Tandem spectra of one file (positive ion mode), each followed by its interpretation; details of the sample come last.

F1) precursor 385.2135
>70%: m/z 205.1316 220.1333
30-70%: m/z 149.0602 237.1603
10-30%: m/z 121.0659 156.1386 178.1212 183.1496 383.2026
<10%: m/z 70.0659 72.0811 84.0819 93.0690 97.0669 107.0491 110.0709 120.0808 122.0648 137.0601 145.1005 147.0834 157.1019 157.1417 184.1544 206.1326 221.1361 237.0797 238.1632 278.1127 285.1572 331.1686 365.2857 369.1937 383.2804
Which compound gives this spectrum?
Composition C22H29N2O4+; not identified further. Estimated probability 0.99. Eluted at 249 s.

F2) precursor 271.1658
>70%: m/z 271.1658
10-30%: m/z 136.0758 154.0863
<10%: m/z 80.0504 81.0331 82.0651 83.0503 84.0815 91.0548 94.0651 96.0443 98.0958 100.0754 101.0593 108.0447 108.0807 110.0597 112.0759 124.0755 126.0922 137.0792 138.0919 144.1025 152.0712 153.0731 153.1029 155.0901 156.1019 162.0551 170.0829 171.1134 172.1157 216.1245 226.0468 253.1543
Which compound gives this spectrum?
Ion C13H23N2O4+, likely [M+H]+ of C13H22N2O4; structure open. Estimated probability 0.78. Eluted at 176 s.
Chance of each structure for C13H22N2O4 [M+H]+: O=C(O)CCCCN=CCC=NCCCCC(=O)O (in silico) (10%); not listed (90%)

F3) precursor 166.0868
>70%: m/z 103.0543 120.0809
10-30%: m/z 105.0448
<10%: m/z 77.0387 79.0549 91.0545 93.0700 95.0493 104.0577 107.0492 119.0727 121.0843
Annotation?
Assigned ions: 120.0809 C8H10N+, 103.0543 C8H7+, 93.0700 C7H9+, 91.0545 C7H7+. Neutral formula C9H11NO2 ([M+H]+); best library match Phenylalanine, SMILES OC(=O)C(N)Cc1ccccc1. Compound class: Organic acids and derivatives > Carboxylic acids and derivatives. Eluted at 66 s.

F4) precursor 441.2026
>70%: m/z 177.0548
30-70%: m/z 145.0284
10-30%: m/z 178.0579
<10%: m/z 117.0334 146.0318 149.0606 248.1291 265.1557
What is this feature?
Losses: C10H8O3 (a feruloyl unit) to 265.1557. Characteristic ions: 177.0548 feruloyl acylium. [M+H]+ of Diferuloyl putrescine (C24H28N2O6); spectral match. COc1cc(C=CC(=O)NCCCCNC(=O)C=Cc2ccc(O)c(OC)c2)ccc1O. Compound class: Phenols. Eluted at 262 s.

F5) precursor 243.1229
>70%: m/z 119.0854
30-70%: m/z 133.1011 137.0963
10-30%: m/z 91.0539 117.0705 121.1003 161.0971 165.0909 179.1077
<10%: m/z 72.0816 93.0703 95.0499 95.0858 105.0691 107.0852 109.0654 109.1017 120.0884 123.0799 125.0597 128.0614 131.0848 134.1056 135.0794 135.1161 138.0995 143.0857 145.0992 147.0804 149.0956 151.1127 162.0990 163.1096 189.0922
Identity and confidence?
Ion C12H19O5+, likely [M+H]+ of C12H18O5; structure open. Estimated probability 0.97. Eluted at 210 s.

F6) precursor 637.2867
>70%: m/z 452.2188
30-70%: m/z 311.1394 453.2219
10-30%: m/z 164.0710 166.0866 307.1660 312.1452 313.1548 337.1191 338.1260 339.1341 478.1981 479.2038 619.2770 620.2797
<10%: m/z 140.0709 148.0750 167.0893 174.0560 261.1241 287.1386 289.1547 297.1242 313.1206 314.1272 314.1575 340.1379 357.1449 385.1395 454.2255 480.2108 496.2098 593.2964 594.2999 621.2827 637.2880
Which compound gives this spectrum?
Ion C33H41N4O9+, likely [M+H]+ of C33H40N4O9; structure open. Estimated probability 0.94. Eluted at 228 s.
Chance of each structure for C33H40N4O9 [M+H]+: CC1=C(CCC(=O)O)C(=Cc2[nH]c(CC3NC(=O)C(C(O)CO)=C3C)c(C)c2CCC(=O)O)N=C1C=C1NC(=O)C(C)=C1CCO (in silico) (6%); Cc1c(C=O)[nH]c(Cc2[nH]c3c(c2C)C(=O)C(C(=O)O)C3c2[nH]c(CC3NC(=O)C(CO)C3C)c(C)c2CCC(=O)O)c1CCO (in silico) (4%); not listed (90%)

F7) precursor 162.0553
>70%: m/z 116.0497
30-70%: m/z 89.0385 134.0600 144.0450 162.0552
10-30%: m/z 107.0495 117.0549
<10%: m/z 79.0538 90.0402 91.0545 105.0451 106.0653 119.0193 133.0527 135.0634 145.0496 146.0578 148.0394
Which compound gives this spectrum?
Composition C9H8NO2+; not identified further. Likely class: Quinolines and derivatives. Estimated probability 1.00. Eluted at 176 s.

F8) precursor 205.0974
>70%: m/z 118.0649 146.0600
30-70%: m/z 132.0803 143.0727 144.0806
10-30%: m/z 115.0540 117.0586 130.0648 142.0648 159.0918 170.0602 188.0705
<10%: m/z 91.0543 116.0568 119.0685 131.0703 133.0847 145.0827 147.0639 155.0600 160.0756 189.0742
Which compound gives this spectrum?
Putatively Tryptophan (C11H12N2O2, [M+H]+): NC(Cc1c[nH]c2ccccc12)C(=O)O. Compound class: Organoheterocyclic compounds / Indoles and derivatives. Eluted at 145 s.

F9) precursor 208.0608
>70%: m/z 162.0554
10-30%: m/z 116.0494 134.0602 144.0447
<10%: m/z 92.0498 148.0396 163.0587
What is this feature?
Ion C10H10NO4+, likely [M+H]+ of C10H9NO4; structure open. Likely class: Indoles and derivatives. Estimated probability 1.00. Eluted at 175 s.
Chance of each structure for C10H9NO4 [M+H]+: 2-(7-hydroxy-2-oxo-1,3-dihydroindol-3-yl)acetic acid, O=C(O)CC1C(=O)Nc2c(O)cccc21 (14%); 2-(6-hydroxy-2-oxo-1,3-dihydroindol-3-yl)acetic acid, O=C(O)CC1C(=O)Nc2cc(O)ccc21 (5%); 2-(5-hydroxy-2-oxo-1,3-dihydroindol-3-yl)acetic acid, O=C(O)CC1C(=O)Nc2ccc(O)cc21 (in silico) (3%); not listed (78%)

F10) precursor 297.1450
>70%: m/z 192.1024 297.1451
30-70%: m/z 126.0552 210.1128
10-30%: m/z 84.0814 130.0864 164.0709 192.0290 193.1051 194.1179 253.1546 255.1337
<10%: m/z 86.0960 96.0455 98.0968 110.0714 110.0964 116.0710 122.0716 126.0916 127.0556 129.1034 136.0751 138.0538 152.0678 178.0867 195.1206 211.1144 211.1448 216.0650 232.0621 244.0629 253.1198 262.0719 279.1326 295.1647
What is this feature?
Fragment formulas: 255.1337 C12H19N2O4+, 210.1128 C11H16NO3+, 192.1024 C11H14NO2+, 126.0552 C6H8NO2+. Ion C14H21N2O5+, likely [M+H]+ of C14H20N2O5; structure open. Likely class: Carboxylic acids and derivatives. Estimated probability 0.94. Eluted at 154 s.
Chance of each structure for C14H20N2O5 [M+H]+: CC(=O)NC(CCCCn1cc(O)c(=O)cc1C)C(=O)O (in silico) (7%); CC(=O)NC(CCCCn1ccc(=O)c(O)c1C)C(=O)O (in silico) (5%); CC(=O)NC(CCCCNCC(=O)c1ccco1)C(=O)O (in silico) (4%); not listed (84%)

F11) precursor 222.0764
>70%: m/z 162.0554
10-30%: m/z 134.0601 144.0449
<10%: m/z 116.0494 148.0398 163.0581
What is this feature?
Ion C11H12NO4+, likely [M+H]+ of C11H11NO4; structure open. Likely class: Indoles and derivatives. Estimated probability 0.98. Eluted at 213 s.
Chance of each structure for C11H11NO4 [M+H]+: 3,5-dihydroxy-3-(2-oxopropyl)-1H-indol-2-one, CC(=O)CC1(O)C(=O)Nc2ccc(O)cc21 (22%); Methyl 5-hydroxyoxindole-3-acetate, COC(=O)CC1C(=O)Nc2ccc(O)cc21 (16%); (7-hydroxy-2-oxo-3,4-dihydro-1H-quinolin-3-yl) acetate, CC(=O)OC1Cc2ccc(O)cc2NC1=O (3%); not listed (59%)

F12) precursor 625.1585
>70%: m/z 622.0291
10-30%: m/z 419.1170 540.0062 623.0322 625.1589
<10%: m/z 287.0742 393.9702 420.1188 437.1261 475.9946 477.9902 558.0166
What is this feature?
No confident match or formula. Eluted at 69 s.

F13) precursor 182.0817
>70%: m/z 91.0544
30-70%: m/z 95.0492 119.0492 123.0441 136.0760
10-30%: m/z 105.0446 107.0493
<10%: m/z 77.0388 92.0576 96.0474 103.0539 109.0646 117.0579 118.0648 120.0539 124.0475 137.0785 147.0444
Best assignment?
Neutral losses: CH2O2 (formic acid (or H2O + CO)) to 136.0760. Diagnostic: 136.0760 tyrosine immonium, 91.0544 benzyl/tropylium. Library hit: Tyrosine; C9H11NO3; [M+H]+; NC(Cc1ccc(O)cc1)C(=O)O. Compound class: Organic acids and derivatives / Carboxylic acids and derivatives. Eluted at 33 s.

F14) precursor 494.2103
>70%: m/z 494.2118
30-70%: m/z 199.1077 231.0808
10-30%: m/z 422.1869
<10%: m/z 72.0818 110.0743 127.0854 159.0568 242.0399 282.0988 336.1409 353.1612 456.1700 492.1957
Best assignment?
No annotation. Eluted at 79 s.

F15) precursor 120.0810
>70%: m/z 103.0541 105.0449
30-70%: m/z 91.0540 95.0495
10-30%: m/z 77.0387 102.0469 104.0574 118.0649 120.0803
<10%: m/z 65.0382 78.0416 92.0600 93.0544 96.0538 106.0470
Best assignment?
Composition C8H10N+; not identified further. May be an in-source fragment. Estimated probability 1.00. Eluted at 66 s.

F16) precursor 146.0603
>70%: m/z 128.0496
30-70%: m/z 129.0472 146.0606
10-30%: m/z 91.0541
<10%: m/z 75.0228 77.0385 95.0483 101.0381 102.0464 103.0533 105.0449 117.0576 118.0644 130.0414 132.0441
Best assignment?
Composition C9H8NO+; not identified further. Likely class: Isoquinolines and derivatives. May be an in-source fragment. Estimated probability 1.00. Eluted at 195 s.

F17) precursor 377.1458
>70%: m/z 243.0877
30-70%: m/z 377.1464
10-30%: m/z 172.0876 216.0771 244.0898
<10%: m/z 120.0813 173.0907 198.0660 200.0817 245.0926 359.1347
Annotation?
[M+H]+ of C17H20N4O6. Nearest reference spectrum Riboflavin, Cc1cc2nc3c(=O)[nH]c(=O)nc-3n(CC(O)C(O)C(O)CO)c2cc1C; the fit is partial, so an isomer is as likely. Class: Pteridines and derivatives. Eluted at 197 s.

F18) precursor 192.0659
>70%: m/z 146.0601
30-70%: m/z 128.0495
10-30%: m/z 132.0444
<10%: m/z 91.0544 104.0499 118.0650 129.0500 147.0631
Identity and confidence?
Losses: CH2O2 (formic acid (or H2O + CO)) to 146.0601, C2H4O2 (acetic acid) to 132.0444. Marker ions: 91.0544 benzyl/tropylium. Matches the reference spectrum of (2-oxo-2,3-dihydro-1H-indol-3-yl)acetic acid. Formula C10H9NO3, ion [M+H]+, structure c1ccc2c(c1)C(CC(=O)O)C(O)=N2. Alternative with the same formula: 2-oxo-1,2,3,4-tetrahydroquinoline-4-carboxylic acid (O=C1CC(C(=O)O)c2ccccc2N1). Compound class: Organoheterocyclic compounds / Indoles and derivatives. Eluted at 197 s.

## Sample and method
Organism: Mus musculus
Acquired on: maXis
Preparation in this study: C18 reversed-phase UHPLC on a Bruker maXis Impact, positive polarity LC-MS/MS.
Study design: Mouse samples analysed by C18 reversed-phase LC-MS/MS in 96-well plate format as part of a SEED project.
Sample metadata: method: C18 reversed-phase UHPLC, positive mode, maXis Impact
Title: SEED - select analysis files
Keywords: SEED
MassIVE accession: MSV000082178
